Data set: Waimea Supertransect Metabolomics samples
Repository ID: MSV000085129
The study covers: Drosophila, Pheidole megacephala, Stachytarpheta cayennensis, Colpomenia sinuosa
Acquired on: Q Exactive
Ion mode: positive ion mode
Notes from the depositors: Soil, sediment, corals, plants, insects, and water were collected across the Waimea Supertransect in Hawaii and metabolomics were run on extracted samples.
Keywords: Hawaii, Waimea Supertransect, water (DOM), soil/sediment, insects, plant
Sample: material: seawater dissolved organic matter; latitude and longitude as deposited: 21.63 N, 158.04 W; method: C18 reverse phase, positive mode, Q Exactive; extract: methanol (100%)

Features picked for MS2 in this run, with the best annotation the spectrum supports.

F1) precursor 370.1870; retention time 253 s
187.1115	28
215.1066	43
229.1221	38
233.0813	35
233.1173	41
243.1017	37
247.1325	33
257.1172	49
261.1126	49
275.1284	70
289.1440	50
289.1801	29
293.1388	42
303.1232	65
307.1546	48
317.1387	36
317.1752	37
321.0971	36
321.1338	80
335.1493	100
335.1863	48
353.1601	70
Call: Ion C18H28NO7+, likely [M+NH4]+ of C18H24O7; structure open.
Fragment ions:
- 187.1115 C13H15O+ loss of C5H13NO6
- 229.1221 C15H17O2+ loss of C3H11NO5
- 233.1173 C14H17O3+ loss of C4H11NO4
- 243.1017 C15H15O3+ loss of C3H13NO4
- 247.1325 C15H19O3+ loss of C3H9NO4
- 257.1172 C16H17O3+ loss of C2H11NO4
- 261.1126 C15H17O4+ loss of C3H11NO3
- 275.1284 C16H19O4+ loss of C2H9NO3
- 289.1440 C17H21O4+ loss of CH7NO3
- 293.1388 C16H21O5+ loss of C2H7NO2
- 303.1232 C17H19O5+ loss of CH9NO2
- 307.1546 C17H23O5+ loss of CH5NO2
- 317.1387 C18H21O5+ loss of 2 H2O + NH3
- 321.1338 C17H21O6+ loss of CH7NO
- 335.1493 C18H23O6+ loss of H2O + NH3
- 353.1601 C18H25O7+ loss of NH3

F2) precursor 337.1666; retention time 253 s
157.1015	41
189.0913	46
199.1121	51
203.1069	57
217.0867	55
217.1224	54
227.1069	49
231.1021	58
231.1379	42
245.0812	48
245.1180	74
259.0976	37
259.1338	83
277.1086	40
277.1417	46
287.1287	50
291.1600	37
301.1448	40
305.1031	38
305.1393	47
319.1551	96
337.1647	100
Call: Ion C18H25O6+, likely [M+H]+ of C18H24O6; structure open.
Fragment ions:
- 157.1015 C12H13+ loss of C6H12O6
- 189.0913 C12H13O2+ loss of C6H12O4
- 199.1121 C14H15O+ loss of C4H10O5
- 203.1069 C13H15O2+ loss of C5H10O4
- 217.0867 C13H13O3+ loss of C5H12O3
- 217.1224 C14H17O2+ loss of C4H8O4
- 227.1069 C15H15O2+ loss of C3H10O4
- 231.1021 C14H15O3+ loss of C4H10O3
- 231.1379 C15H19O2+ loss of C3H6O4
- 245.1180 C15H17O3+ loss of C3H8O3
- 259.0976 C15H15O4+ loss of C3H10O2
- 259.1338 C16H19O3+ loss of C2H6O3
- 277.1086 C15H17O5+ loss of C3H8O
- 287.1287 C17H19O4+ loss of CH6O2
- 291.1600 C17H23O4+ loss of CH2O2
- 301.1448 C18H21O4+ loss of 2 H2O
- 305.1393 C17H21O5+ loss of CH4O
- 319.1551 C18H23O5+ loss of H2O
- 337.1647 C18H25O6+ precursor

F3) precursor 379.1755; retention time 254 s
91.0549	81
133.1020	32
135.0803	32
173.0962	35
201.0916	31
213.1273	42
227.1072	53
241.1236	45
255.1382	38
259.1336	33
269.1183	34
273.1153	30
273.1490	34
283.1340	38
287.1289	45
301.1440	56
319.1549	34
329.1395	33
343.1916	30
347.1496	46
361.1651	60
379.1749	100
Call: Ion C20H27O7+, likely [M+H]+ of C20H26O7; structure open.
Fragment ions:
- 91.0549 C7H7+
- 133.1020 C10H13+
- 135.0803 C9H11O+
- 173.0962 C12H13O+
- 201.0916 C13H13O2+ loss of C7H14O5
- 213.1273 C15H17O+ loss of C5H10O6
- 227.1072 C15H15O2+ loss of C5H12O5
- 241.1236 C16H17O2+ loss of C4H10O5
- 255.1382 C17H19O2+ loss of C3H8O5
- 259.1336 C16H19O3+ loss of C4H8O4
- 269.1183 C17H17O3+ loss of C3H10O4
- 273.1490 C17H21O3+ loss of C3H6O4
- 283.1340 C18H19O3+ loss of C2H8O4
- 287.1289 C17H19O4+ loss of C3H8O3
- 301.1440 C18H21O4+ loss of C2H6O3
- 319.1549 C18H23O5+ loss of C2H4O2
- 329.1395 C19H21O5+ loss of CH6O2
- 347.1496 C19H23O6+ loss of CH4O
- 361.1651 C20H25O6+ loss of H2O
- 379.1749 C20H27O7+ precursor

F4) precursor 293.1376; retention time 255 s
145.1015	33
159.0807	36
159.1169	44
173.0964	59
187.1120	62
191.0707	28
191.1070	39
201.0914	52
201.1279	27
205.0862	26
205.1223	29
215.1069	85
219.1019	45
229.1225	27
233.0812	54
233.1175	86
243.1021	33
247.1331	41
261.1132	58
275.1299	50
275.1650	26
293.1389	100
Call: Composition C16H21O5+; not identified further.
Fragment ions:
- 145.1015 C11H13+ loss of C5H8O5
- 159.0807 C11H11O+ loss of C5H10O4
- 159.1169 C12H15+ loss of C4H6O5
- 173.0964 C12H13O+ loss of C4H8O4
- 187.1120 C13H15O+ loss of C3H6O4
- 191.0707 C11H11O3+ loss of C5H10O2
- 191.1070 C12H15O2+ loss of C4H6O3
- 201.0914 C13H13O2+ loss of C3H8O3
- 201.1279 C14H17O+ loss of C2H4O4
- 205.0862 C12H13O3+ loss of C4H8O2
- 205.1223 C13H17O2+ loss of C3H4O3
- 215.1069 C14H15O2+ loss of C2H6O3
- 219.1019 C13H15O3+ loss of C3H6O2
- 229.1225 C15H17O2+ loss of CH2O2 + H2O
- 233.0812 C13H13O4+ loss of C3H8O
- 233.1175 C14H17O3+ loss of C2H4O2
- 243.1021 C15H15O3+ loss of CH6O2
- 247.1331 C15H19O3+ loss of CH2O2
- 261.1132 C15H17O4+ loss of CH4O
- 275.1299 C16H19O4+ loss of H2O
- 293.1389 C16H21O5+ precursor

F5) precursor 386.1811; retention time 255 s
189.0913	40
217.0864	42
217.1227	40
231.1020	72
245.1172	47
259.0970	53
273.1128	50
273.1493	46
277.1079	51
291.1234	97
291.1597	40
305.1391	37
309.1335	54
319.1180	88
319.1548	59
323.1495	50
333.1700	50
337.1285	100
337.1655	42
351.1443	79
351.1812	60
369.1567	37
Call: Ion C18H28NO8+, likely [M+NH4]+ of C18H24O8; structure open.
Fragment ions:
- 189.0913 C12H13O2+ loss of C6H15NO6
- 217.1227 C14H17O2+ loss of C4H11NO6
- 245.1172 C15H17O3+ loss of C3H11NO5
- 259.0970 C15H15O4+ loss of C3H13NO4
- 273.1128 C16H17O4+ loss of C2H11NO4
- 273.1493 C17H21O3+ loss of CH7NO5
- 277.1079 C15H17O5+ loss of C3H11NO3
- 291.1234 C16H19O5+ loss of C2H9NO3
- 291.1597 C17H23O4+ loss of CH5NO4
- 305.1391 C17H21O5+ loss of CH7NO3
- 309.1335 C16H21O6+ loss of C2H7NO2
- 319.1180 C17H19O6+ loss of CH9NO2
- 323.1495 C17H23O6+ loss of CH5NO2
- 337.1285 C17H21O7+ loss of CH7NO
- 351.1443 C18H23O7+ loss of H2O + NH3
- 369.1567 C18H25O8+ loss of NH3

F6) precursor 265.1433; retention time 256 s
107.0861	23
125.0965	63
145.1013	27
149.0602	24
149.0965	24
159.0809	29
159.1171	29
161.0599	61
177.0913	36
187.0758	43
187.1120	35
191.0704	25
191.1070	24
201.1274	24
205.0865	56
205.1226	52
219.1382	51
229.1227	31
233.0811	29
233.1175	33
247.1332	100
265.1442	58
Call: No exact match. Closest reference: parthenolide, C=C1C(=O)OC2C1CCC(C)=CCCC1(C)OC21 ([M+H]+ 249.1485), shifted by +15.9949 (+O). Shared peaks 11, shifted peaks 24. Likely C15H20O4, observed as [M+H]+. The scaffold is a hypothesis.
Fragment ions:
- 107.0861 C8H11+ loss of C7H10O4
- 125.0965 C8H13O+ loss of C7H8O3
- 145.1013 C11H13+ loss of C4H8O4
- 149.0602 C9H9O2+ loss of C6H12O2
- 149.0965 C10H13O+ loss of C5H8O3
- 159.0809 C11H11O+ loss of C4H10O3
- 159.1171 C12H15+ loss of C3H6O4
- 177.0913 C11H13O2+ loss of C4H8O2
- 187.0758 C12H11O2+ loss of C3H10O2
- 187.1120 C13H15O+ loss of C2H6O3
- 191.0704 C11H11O3+ loss of C4H10O
- 191.1070 C12H15O2+ loss of C3H6O2
- 201.1274 C14H17O+ loss of CH2O2 + H2O
- 205.0865 C12H13O3+ loss of C3H8O
- 205.1226 C13H17O2+ loss of C2H4O2
- 219.1382 C14H19O2+ loss of CH2O2
- 229.1227 C15H17O2+ loss of 2 H2O
- 247.1332 C15H19O3+ loss of H2O
- 265.1442 C15H21O4+ precursor

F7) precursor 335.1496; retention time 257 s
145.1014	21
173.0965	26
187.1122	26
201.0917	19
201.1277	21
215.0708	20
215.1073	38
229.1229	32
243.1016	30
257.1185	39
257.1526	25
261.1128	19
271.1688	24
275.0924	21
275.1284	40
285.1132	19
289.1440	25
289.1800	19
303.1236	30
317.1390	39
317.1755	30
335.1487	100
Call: Composition C18H23O6+; not identified further.
Fragment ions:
- 145.1014 C11H13+ loss of C7H10O6
- 173.0965 C12H13O+ loss of C6H10O5
- 187.1122 C13H15O+ loss of C5H8O5
- 201.0917 C13H13O2+ loss of C5H10O4
- 201.1277 C14H17O+ loss of C4H6O5
- 215.0708 C13H11O3+ loss of C5H12O3
- 215.1073 C14H15O2+ loss of C4H8O4
- 229.1229 C15H17O2+ loss of C3H6O4
- 243.1016 C15H15O3+ loss of C3H8O3
- 257.1185 C16H17O3+ loss of C2H6O3
- 261.1128 C15H17O4+ loss of C3H6O2
- 275.0924 C15H15O5+ loss of C3H8O
- 275.1284 C16H19O4+ loss of C2H4O2
- 285.1132 C17H17O4+ loss of CH6O2
- 289.1440 C17H21O4+ loss of CH2O2
- 303.1236 C17H19O5+ loss of CH4O
- 317.1390 C18H21O5+ loss of H2O
- 335.1487 C18H23O6+ precursor

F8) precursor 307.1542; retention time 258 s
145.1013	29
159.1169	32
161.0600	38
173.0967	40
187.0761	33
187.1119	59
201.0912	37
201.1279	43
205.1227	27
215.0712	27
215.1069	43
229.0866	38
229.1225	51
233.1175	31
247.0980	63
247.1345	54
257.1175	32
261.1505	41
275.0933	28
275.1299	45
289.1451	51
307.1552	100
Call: Composition C17H23O5+; not identified further.
Fragment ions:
- 145.1013 C11H13+ loss of C6H10O5
- 159.1169 C12H15+ loss of C5H8O5
- 161.0600 C10H9O2+ loss of C7H14O3
- 173.0967 C12H13O+ loss of C5H10O4
- 187.0761 C12H11O2+ loss of C5H12O3
- 187.1119 C13H15O+ loss of C4H8O4
- 201.0912 C13H13O2+ loss of C4H10O3
- 201.1279 C14H17O+ loss of C3H6O4
- 205.1227 C13H17O2+ loss of C4H6O3
- 215.1069 C14H15O2+ loss of C3H8O3
- 229.0866 C14H13O3+ loss of C3H10O2
- 229.1225 C15H17O2+ loss of C2H6O3
- 233.1175 C14H17O3+ loss of C3H6O2
- 247.0980 C14H15O4+ loss of C3H8O
- 247.1345 C15H19O3+ loss of C2H4O2
- 257.1175 C16H17O3+ loss of CH6O2
- 261.1505 C16H21O3+ loss of CH2O2
- 275.1299 C16H19O4+ loss of CH4O
- 289.1451 C17H21O4+ loss of H2O
- 307.1552 C17H23O5+ precursor

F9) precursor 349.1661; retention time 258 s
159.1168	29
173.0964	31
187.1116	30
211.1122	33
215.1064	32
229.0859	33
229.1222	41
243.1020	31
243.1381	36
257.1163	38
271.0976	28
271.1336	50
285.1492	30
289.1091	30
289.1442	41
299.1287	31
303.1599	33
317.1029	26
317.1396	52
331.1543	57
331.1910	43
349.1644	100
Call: Composition C19H25O6+; not identified further.
Fragment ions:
- 159.1168 C12H15+ loss of C7H10O6
- 173.0964 C12H13O+ loss of C7H12O5
- 187.1116 C13H15O+ loss of C6H10O5
- 211.1122 C15H15O+ loss of C4H10O5
- 215.1064 C14H15O2+ loss of C5H10O4
- 229.0859 C14H13O3+ loss of C5H12O3
- 229.1222 C15H17O2+ loss of C4H8O4
- 243.1020 C15H15O3+ loss of C4H10O3
- 243.1381 C16H19O2+ loss of C3H6O4
- 271.0976 C16H15O4+ loss of C3H10O2
- 271.1336 C17H19O3+ loss of C2H6O3
- 285.1492 C18H21O3+ loss of CH2O2 + H2O
- 289.1091 C16H17O5+ loss of C3H8O
- 289.1442 C17H21O4+ loss of C2H4O2
- 299.1287 C18H19O4+ loss of CH6O2
- 303.1599 C18H23O4+ loss of CH2O2
- 317.1396 C18H21O5+ loss of CH4O
- 331.1543 C19H23O5+ loss of H2O
- 349.1644 C19H25O6+ precursor

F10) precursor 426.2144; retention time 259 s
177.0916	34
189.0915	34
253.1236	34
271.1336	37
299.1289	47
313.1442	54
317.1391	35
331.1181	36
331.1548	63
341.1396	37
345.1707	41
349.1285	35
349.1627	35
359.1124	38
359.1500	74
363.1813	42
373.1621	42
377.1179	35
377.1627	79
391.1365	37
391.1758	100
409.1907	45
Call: Ion C21H32NO8+, likely [M+NH4]+ of C21H28O8; structure open.
Fragment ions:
- 177.0916 C11H13O2+
- 189.0915 C12H13O2+
- 299.1289 C18H19O4+ loss of C3H13NO4
- 313.1442 C19H21O4+ loss of C2H11NO4
- 317.1391 C18H21O5+ loss of C3H11NO3
- 331.1181 C18H19O6+ loss of C3H13NO2
- 331.1548 C19H23O5+ loss of C2H9NO3
- 341.1396 C20H21O5+ loss of CH11NO3
- 345.1707 C20H25O5+ loss of CH7NO3
- 349.1285 C18H21O7+ loss of C3H11NO
- 359.1500 C20H23O6+ loss of CH9NO2
- 363.1813 C20H27O6+ loss of CH5NO2
- 377.1627 C20H25O7+ loss of CH7NO
- 391.1758 C21H27O7+ loss of H2O + NH3

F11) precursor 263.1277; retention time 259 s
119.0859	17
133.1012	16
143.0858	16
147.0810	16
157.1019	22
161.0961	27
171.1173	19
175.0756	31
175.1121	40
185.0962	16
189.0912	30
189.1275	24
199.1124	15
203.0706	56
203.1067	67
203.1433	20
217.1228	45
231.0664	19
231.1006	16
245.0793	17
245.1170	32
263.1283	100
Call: Composition C15H19O4+; not identified further.
Fragment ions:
- 119.0859 C9H11+ loss of C6H8O4
- 133.1012 C10H13+ loss of C5H6O4
- 143.0858 C11H11+ loss of C4H8O4
- 147.0810 C10H11O+ loss of C5H8O3
- 157.1019 C12H13+ loss of C3H6O4
- 161.0961 C11H13O+ loss of C4H6O3
- 171.1173 C13H15+ loss of C2H4O4
- 175.0756 C11H11O2+ loss of C4H8O2
- 175.1121 C12H15O+ loss of C3H4O3
- 185.0962 C13H13O+ loss of C2H6O3
- 189.0912 C12H13O2+ loss of C3H6O2
- 189.1275 C13H17O+ loss of C2H2O3
- 199.1124 C14H15O+ loss of CH2O2 + H2O
- 203.0706 C12H11O3+ loss of C3H8O
- 203.1067 C13H15O2+ loss of C2H4O2
- 217.1228 C14H17O2+ loss of CH2O2
- 245.1170 C15H17O3+ loss of H2O
- 263.1283 C15H19O4+ precursor

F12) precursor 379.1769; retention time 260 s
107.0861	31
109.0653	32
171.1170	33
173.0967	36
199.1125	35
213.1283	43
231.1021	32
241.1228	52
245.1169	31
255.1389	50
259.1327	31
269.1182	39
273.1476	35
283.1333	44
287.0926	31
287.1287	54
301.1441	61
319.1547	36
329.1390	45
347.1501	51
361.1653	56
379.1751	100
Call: Ion C20H27O7+, likely [M+H]+ of C20H26O7; structure open.
Fragment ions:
- 107.0861 C8H11+
- 109.0653 C7H9O+
- 171.1170 C13H15+
- 173.0967 C12H13O+
- 199.1125 C14H15O+ loss of C6H12O6
- 213.1283 C15H17O+ loss of C5H10O6
- 231.1021 C14H15O3+ loss of C6H12O4
- 241.1228 C16H17O2+ loss of C4H10O5
- 245.1169 C15H17O3+ loss of C5H10O4
- 255.1389 C17H19O2+ loss of C3H8O5
- 259.1327 C16H19O3+ loss of C4H8O4
- 269.1182 C17H17O3+ loss of C3H10O4
- 283.1333 C18H19O3+ loss of C2H8O4
- 287.1287 C17H19O4+ loss of C3H8O3
- 301.1441 C18H21O4+ loss of C2H6O3
- 319.1547 C18H23O5+ loss of C2H4O2
- 329.1390 C19H21O5+ loss of CH6O2
- 347.1501 C19H23O6+ loss of CH4O
- 361.1653 C20H25O6+ loss of H2O
- 379.1751 C20H27O7+ precursor

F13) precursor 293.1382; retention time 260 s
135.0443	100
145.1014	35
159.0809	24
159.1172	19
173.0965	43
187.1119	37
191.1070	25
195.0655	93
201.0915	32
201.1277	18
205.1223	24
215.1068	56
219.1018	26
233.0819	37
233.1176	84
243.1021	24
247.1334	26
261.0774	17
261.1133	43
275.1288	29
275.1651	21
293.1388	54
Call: Composition C16H21O5+; not identified further.
Fragment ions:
- 135.0443 C8H7O2+ loss of C8H14O3
- 145.1014 C11H13+ loss of C5H8O5
- 159.0809 C11H11O+ loss of C5H10O4
- 159.1172 C12H15+ loss of C4H6O5
- 173.0965 C12H13O+ loss of C4H8O4
- 187.1119 C13H15O+ loss of C3H6O4
- 191.1070 C12H15O2+ loss of C4H6O3
- 195.0655 C10H11O4+ loss of C6H10O
- 201.0915 C13H13O2+ loss of C3H8O3
- 201.1277 C14H17O+ loss of C2H4O4
- 205.1223 C13H17O2+ loss of C3H4O3
- 215.1068 C14H15O2+ loss of C2H6O3
- 219.1018 C13H15O3+ loss of C3H6O2
- 233.0819 C13H13O4+ loss of C3H8O
- 233.1176 C14H17O3+ loss of C2H4O2
- 243.1021 C15H15O3+ loss of CH6O2
- 247.1334 C15H19O3+ loss of CH2O2
- 261.1133 C15H17O4+ loss of CH4O
- 275.1288 C16H19O4+ loss of H2O
- 293.1388 C16H21O5+ precursor

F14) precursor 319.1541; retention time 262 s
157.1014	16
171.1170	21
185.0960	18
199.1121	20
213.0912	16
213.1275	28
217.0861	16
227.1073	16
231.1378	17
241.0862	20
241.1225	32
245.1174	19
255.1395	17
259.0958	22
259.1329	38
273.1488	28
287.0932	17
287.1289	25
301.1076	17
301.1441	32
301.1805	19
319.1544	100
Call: Composition C18H23O5+; not identified further.
Fragment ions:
- 157.1014 C12H13+ loss of C6H10O5
- 171.1170 C13H15+ loss of C5H8O5
- 185.0960 C13H13O+ loss of C5H10O4
- 199.1121 C14H15O+ loss of C4H8O4
- 213.0912 C14H13O2+ loss of C4H10O3
- 213.1275 C15H17O+ loss of C3H6O4
- 217.0861 C13H13O3+ loss of C5H10O2
- 227.1073 C15H15O2+ loss of C3H8O3
- 231.1378 C15H19O2+ loss of C3H4O3
- 241.0862 C15H13O3+ loss of C3H10O2
- 241.1225 C16H17O2+ loss of C2H6O3
- 245.1174 C15H17O3+ loss of C3H6O2
- 255.1395 C17H19O2+ loss of CH2O2 + H2O
- 259.1329 C16H19O3+ loss of C2H4O2
- 273.1488 C17H21O3+ loss of CH2O2
- 287.1289 C17H19O4+ loss of CH4O
- 301.1441 C18H21O4+ loss of H2O
- 319.1544 C18H23O5+ precursor

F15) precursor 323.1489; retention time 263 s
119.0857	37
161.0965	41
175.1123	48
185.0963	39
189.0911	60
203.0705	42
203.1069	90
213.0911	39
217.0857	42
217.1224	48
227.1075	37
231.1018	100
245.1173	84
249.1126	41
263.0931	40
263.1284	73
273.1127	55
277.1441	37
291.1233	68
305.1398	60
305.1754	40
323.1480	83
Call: Composition C17H23O6+; not identified further.
Fragment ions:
- 119.0857 C9H11+
- 161.0965 C11H13O+ loss of C6H10O5
- 175.1123 C12H15O+ loss of C5H8O5
- 185.0963 C13H13O+ loss of C4H10O5
- 189.0911 C12H13O2+ loss of C5H10O4
- 203.0705 C12H11O3+ loss of C5H12O3
- 203.1069 C13H15O2+ loss of C4H8O4
- 213.0911 C14H13O2+ loss of C3H10O4
- 217.0857 C13H13O3+ loss of C4H10O3
- 217.1224 C14H17O2+ loss of C3H6O4
- 227.1075 C15H15O2+ loss of C2H8O4
- 231.1018 C14H15O3+ loss of C3H8O3
- 245.1173 C15H17O3+ loss of C2H6O3
- 249.1126 C14H17O4+ loss of C3H6O2
- 263.0931 C14H15O5+ loss of C3H8O
- 263.1284 C15H19O4+ loss of C2H4O2
- 273.1127 C16H17O4+ loss of CH6O2
- 277.1441 C16H21O4+ loss of CH2O2
- 291.1233 C16H19O5+ loss of CH4O
- 305.1398 C17H21O5+ loss of H2O
- 323.1480 C17H23O6+ precursor

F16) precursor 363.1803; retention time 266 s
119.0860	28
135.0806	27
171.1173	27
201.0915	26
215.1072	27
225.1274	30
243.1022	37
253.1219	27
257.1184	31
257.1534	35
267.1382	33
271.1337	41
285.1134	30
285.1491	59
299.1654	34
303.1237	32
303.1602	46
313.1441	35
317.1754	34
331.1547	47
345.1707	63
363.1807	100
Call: Ion C20H27O6+, likely [M+H]+ of C20H26O6; structure open.
Fragment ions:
- 119.0860 C9H11+
- 135.0806 C9H11O+
- 171.1173 C13H15+ loss of C7H12O6
- 201.0915 C13H13O2+ loss of C7H14O4
- 215.1072 C14H15O2+ loss of C6H12O4
- 225.1274 C16H17O+ loss of C4H10O5
- 243.1022 C15H15O3+ loss of C5H12O3
- 253.1219 C17H17O2+ loss of C3H10O4
- 257.1184 C16H17O3+ loss of C4H10O3
- 257.1534 C17H21O2+ loss of C3H6O4
- 267.1382 C18H19O2+ loss of C2H8O4
- 271.1337 C17H19O3+ loss of C3H8O3
- 285.1134 C17H17O4+ loss of C3H10O2
- 285.1491 C18H21O3+ loss of C2H6O3
- 299.1654 C19H23O3+ loss of CH2O2 + H2O
- 303.1237 C17H19O5+ loss of C3H8O
- 303.1602 C18H23O4+ loss of C2H4O2
- 313.1441 C19H21O4+ loss of CH6O2
- 317.1754 C19H25O4+ loss of CH2O2
- 331.1547 C19H23O5+ loss of CH4O
- 345.1707 C20H25O5+ loss of H2O
- 363.1807 C20H27O6+ precursor

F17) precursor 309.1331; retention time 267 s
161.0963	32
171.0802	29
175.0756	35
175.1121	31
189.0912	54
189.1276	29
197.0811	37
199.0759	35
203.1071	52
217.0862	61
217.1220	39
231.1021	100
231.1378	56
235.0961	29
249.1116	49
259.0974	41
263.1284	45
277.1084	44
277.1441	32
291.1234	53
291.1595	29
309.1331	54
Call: Ion C16H21O6+, likely [M+H]+ of C16H20O6; structure open.
Fragment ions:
- 161.0963 C11H13O+ loss of C5H8O5
- 171.0802 C12H11O+ loss of C4H10O5
- 175.0756 C11H11O2+ loss of C5H10O4
- 175.1121 C12H15O+ loss of C4H6O5
- 189.0912 C12H13O2+ loss of C4H8O4
- 189.1276 C13H17O+ loss of C3H4O5
- 197.0811 C10H13O4+ loss of C6H8O2
- 199.0759 C13H11O2+ loss of C3H10O4
- 203.1071 C13H15O2+ loss of C3H6O4
- 217.0862 C13H13O3+ loss of C3H8O3
- 217.1220 C14H17O2+ loss of C2H4O4
- 231.1021 C14H15O3+ loss of C2H6O3
- 231.1378 C15H19O2+ loss of CH2O4
- 235.0961 C13H15O4+ loss of C3H6O2
- 249.1116 C14H17O4+ loss of C2H4O2
- 259.0974 C15H15O4+ loss of CH6O2
- 263.1284 C15H19O4+ loss of CH2O2
- 277.1084 C15H17O5+ loss of CH4O
- 291.1234 C16H19O5+ loss of H2O
- 309.1331 C16H21O6+ precursor

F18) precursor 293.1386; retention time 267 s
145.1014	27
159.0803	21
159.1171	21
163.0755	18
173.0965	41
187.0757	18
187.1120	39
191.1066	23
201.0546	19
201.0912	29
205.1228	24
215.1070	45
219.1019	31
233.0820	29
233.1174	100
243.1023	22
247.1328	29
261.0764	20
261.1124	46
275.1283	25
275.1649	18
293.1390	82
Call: Composition C16H21O5+; not identified further.
Fragment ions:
- 145.1014 C11H13+ loss of C5H8O5
- 159.0803 C11H11O+ loss of C5H10O4
- 159.1171 C12H15+ loss of C4H6O5
- 163.0755 C10H11O2+ loss of C6H10O3
- 173.0965 C12H13O+ loss of C4H8O4
- 187.0757 C12H11O2+ loss of C4H10O3
- 187.1120 C13H15O+ loss of C3H6O4
- 191.1066 C12H15O2+ loss of C4H6O3
- 201.0912 C13H13O2+ loss of C3H8O3
- 205.1228 C13H17O2+ loss of C3H4O3
- 215.1070 C14H15O2+ loss of C2H6O3
- 219.1019 C13H15O3+ loss of C3H6O2
- 233.0820 C13H13O4+ loss of C3H8O
- 233.1174 C14H17O3+ loss of C2H4O2
- 243.1023 C15H15O3+ loss of CH6O2
- 247.1328 C15H19O3+ loss of CH2O2
- 261.1124 C15H17O4+ loss of CH4O
- 275.1283 C16H19O4+ loss of H2O
- 293.1390 C16H21O5+ precursor

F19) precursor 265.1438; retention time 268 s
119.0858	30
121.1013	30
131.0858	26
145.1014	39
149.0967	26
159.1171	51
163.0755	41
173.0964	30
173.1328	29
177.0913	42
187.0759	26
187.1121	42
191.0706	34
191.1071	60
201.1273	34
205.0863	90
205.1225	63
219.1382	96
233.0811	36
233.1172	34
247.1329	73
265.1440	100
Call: Composition C15H21O4+; not identified further.
Fragment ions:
- 119.0858 C9H11+ loss of C6H10O4
- 121.1013 C9H13+ loss of C6H8O4
- 131.0858 C10H11+ loss of C5H10O4
- 145.1014 C11H13+ loss of C4H8O4
- 149.0967 C10H13O+ loss of C5H8O3
- 159.1171 C12H15+ loss of C3H6O4
- 163.0755 C10H11O2+ loss of C5H10O2
- 173.0964 C12H13O+ loss of C3H8O3
- 173.1328 C13H17+ loss of C2H4O4
- 177.0913 C11H13O2+ loss of C4H8O2
- 187.0759 C12H11O2+ loss of C3H10O2
- 187.1121 C13H15O+ loss of C2H6O3
- 191.0706 C11H11O3+ loss of C4H10O
- 191.1071 C12H15O2+ loss of C3H6O2
- 201.1273 C14H17O+ loss of CH2O2 + H2O
- 205.0863 C12H13O3+ loss of C3H8O
- 205.1225 C13H17O2+ loss of C2H4O2
- 219.1382 C14H19O2+ loss of CH2O2
- 233.1172 C14H17O3+ loss of CH4O
- 247.1329 C15H19O3+ loss of H2O
- 265.1440 C15H21O4+ precursor

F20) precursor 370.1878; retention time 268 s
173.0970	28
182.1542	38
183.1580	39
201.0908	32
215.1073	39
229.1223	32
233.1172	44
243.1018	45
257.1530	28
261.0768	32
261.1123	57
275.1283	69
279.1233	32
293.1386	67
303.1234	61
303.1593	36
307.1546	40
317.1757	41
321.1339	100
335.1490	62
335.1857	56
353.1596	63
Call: Composition C18H28NO7+; not identified further.
Fragment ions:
- 173.0970 C12H13O+ loss of C6H15NO6
- 182.1542 C11H20NO+ loss of C7H8O6
- 201.0908 C13H13O2+ loss of C5H15NO5
- 229.1223 C15H17O2+ loss of C3H11NO5
- 233.1172 C14H17O3+ loss of C4H11NO4
- 243.1018 C15H15O3+ loss of C3H13NO4
- 261.1123 C15H17O4+ loss of C3H11NO3
- 275.1283 C16H19O4+ loss of C2H9NO3
- 279.1233 C15H19O5+ loss of C3H9NO2
- 293.1386 C16H21O5+ loss of C2H7NO2
- 303.1234 C17H19O5+ loss of CH9NO2
- 307.1546 C17H23O5+ loss of CH5NO2
- 321.1339 C17H21O6+ loss of CH7NO
- 335.1490 C18H23O6+ loss of H2O + NH3
- 353.1596 C18H25O7+ loss of NH3

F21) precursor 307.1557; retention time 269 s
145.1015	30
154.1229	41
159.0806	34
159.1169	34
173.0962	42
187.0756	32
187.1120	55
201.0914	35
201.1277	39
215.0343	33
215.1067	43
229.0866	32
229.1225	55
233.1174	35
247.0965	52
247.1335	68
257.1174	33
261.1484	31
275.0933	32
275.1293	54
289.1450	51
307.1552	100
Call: Composition C17H23O5+; not identified further.
Fragment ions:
- 145.1015 C11H13+ loss of C6H10O5
- 159.0806 C11H11O+ loss of C6H12O4
- 159.1169 C12H15+ loss of C5H8O5
- 173.0962 C12H13O+ loss of C5H10O4
- 187.0756 C12H11O2+ loss of C5H12O3
- 187.1120 C13H15O+ loss of C4H8O4
- 201.0914 C13H13O2+ loss of C4H10O3
- 201.1277 C14H17O+ loss of C3H6O4
- 215.1067 C14H15O2+ loss of C3H8O3
- 229.0866 C14H13O3+ loss of C3H10O2
- 229.1225 C15H17O2+ loss of C2H6O3
- 233.1174 C14H17O3+ loss of C3H6O2
- 247.0965 C14H15O4+ loss of C3H8O
- 247.1335 C15H19O3+ loss of C2H4O2
- 257.1174 C16H17O3+ loss of CH6O2
- 261.1484 C16H21O3+ loss of CH2O2
- 275.1293 C16H19O4+ loss of CH4O
- 289.1450 C17H21O4+ loss of H2O
- 307.1552 C17H23O5+ precursor

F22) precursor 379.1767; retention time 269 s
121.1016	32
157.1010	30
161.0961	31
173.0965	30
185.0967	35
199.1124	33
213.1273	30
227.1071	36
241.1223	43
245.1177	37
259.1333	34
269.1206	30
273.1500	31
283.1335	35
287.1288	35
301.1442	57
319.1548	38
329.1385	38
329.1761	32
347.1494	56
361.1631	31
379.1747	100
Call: Ion C20H27O7+, likely [M+H]+ of C20H26O7; structure open.
Fragment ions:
- 121.1016 C9H13+
- 157.1010 C12H13+
- 161.0961 C11H13O+
- 173.0965 C12H13O+
- 185.0967 C13H13O+ loss of C7H14O6
- 199.1124 C14H15O+ loss of C6H12O6
- 213.1273 C15H17O+ loss of C5H10O6
- 227.1071 C15H15O2+ loss of C5H12O5
- 241.1223 C16H17O2+ loss of C4H10O5
- 245.1177 C15H17O3+ loss of C5H10O4
- 259.1333 C16H19O3+ loss of C4H8O4
- 273.1500 C17H21O3+ loss of C3H6O4
- 283.1335 C18H19O3+ loss of C2H8O4
- 287.1288 C17H19O4+ loss of C3H8O3
- 301.1442 C18H21O4+ loss of C2H6O3
- 319.1548 C18H23O5+ loss of C2H4O2
- 329.1385 C19H21O5+ loss of CH6O2
- 347.1494 C19H23O6+ loss of CH4O
- 379.1747 C20H27O7+ precursor

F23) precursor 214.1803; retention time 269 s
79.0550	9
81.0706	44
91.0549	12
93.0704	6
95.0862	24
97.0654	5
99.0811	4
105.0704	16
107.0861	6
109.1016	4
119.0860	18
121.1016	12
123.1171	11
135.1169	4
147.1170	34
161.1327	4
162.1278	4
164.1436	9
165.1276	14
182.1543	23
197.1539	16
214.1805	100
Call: Composition C12H24NO2+; not identified further.
Fragment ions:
- 79.0550 C6H7+ loss of C6H17NO2
- 81.0706 C6H9+ loss of C6H15NO2
- 91.0549 C7H7+ loss of C5H17NO2
- 93.0704 C7H9+ loss of C5H15NO2
- 95.0862 C7H11+ loss of C5H13NO2
- 97.0654 C6H9O+ loss of C6H15NO
- 99.0811 C6H11O+ loss of C6H13NO
- 105.0704 C8H9+ loss of C4H15NO2
- 107.0861 C8H11+ loss of C4H13NO2
- 109.1016 C8H13+ loss of C4H11NO2
- 119.0860 C9H11+ loss of C3H13NO2
- 121.1016 C9H13+ loss of C3H11NO2
- 123.1171 C9H15+ loss of C3H9NO2
- 135.1169 C10H15+ loss of C2H9NO2
- 147.1170 C11H15+ loss of CH9NO2
- 161.1327 C12H17+ loss of 2 H2O + NH3
- 162.1278 C11H16N+ loss of CH8O2
- 164.1436 C11H18N+ loss of CH6O2
- 165.1276 C11H17O+ loss of CH7NO
- 182.1543 C11H20NO+ loss of CH4O
- 197.1539 C12H21O2+ loss of NH3
- 214.1805 C12H24NO2+ precursor

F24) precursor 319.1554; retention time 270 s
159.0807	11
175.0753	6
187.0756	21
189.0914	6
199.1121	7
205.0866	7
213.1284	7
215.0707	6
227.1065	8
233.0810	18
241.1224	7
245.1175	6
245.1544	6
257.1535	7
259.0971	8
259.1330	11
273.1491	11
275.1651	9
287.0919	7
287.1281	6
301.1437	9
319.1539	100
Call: Composition C18H23O5+; not identified further.
Fragment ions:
- 159.0807 C11H11O+ loss of C7H12O4
- 175.0753 C11H11O2+ loss of C7H12O3
- 187.0756 C12H11O2+ loss of C6H12O3
- 189.0914 C12H13O2+ loss of C6H10O3
- 199.1121 C14H15O+ loss of C4H8O4
- 205.0866 C12H13O3+ loss of C6H10O2
- 213.1284 C15H17O+ loss of C3H6O4
- 215.0707 C13H11O3+ loss of C5H12O2
- 227.1065 C15H15O2+ loss of C3H8O3
- 233.0810 C13H13O4+ loss of C5H10O
- 241.1224 C16H17O2+ loss of C2H6O3
- 245.1175 C15H17O3+ loss of C3H6O2
- 245.1544 C16H21O2+ loss of C2H2O3
- 257.1535 C17H21O2+ loss of CH2O3
- 259.0971 C15H15O4+ loss of C3H8O
- 259.1330 C16H19O3+ loss of C2H4O2
- 273.1491 C17H21O3+ loss of CH2O2
- 275.1651 C17H23O3+ loss of CO2
- 287.1281 C17H19O4+ loss of CH4O
- 301.1437 C18H21O4+ loss of H2O
- 319.1539 C18H23O5+ precursor

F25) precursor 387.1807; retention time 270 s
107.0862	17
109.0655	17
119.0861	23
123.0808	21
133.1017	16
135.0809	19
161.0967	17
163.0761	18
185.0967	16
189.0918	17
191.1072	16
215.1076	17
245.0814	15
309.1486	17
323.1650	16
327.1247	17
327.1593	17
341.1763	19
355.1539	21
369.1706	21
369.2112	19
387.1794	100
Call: Composition C22H27O6+; not identified further.
Fragment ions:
- 107.0862 C8H11+
- 109.0655 C7H9O+
- 119.0861 C9H11+
- 123.0808 C8H11O+
- 133.1017 C10H13+
- 135.0809 C9H11O+
- 161.0967 C11H13O+
- 163.0761 C10H11O2+
- 185.0967 C13H13O+
- 189.0918 C12H13O2+ loss of C10H14O4
- 191.1072 C12H15O2+ loss of C10H12O4
- 215.1076 C14H15O2+ loss of C8H12O4
- 245.0814 C14H13O4+ loss of C8H14O2
- 309.1486 C20H21O3+ loss of C2H6O3
- 323.1650 C21H23O3+ loss of CH2O2 + H2O
- 327.1247 C19H19O5+ loss of C3H8O
- 327.1593 C20H23O4+ loss of C2H4O2
- 341.1763 C21H25O4+ loss of CH2O2
- 355.1539 C21H23O5+ loss of CH4O
- 369.1706 C22H25O5+ loss of H2O
- 387.1794 C22H27O6+ precursor
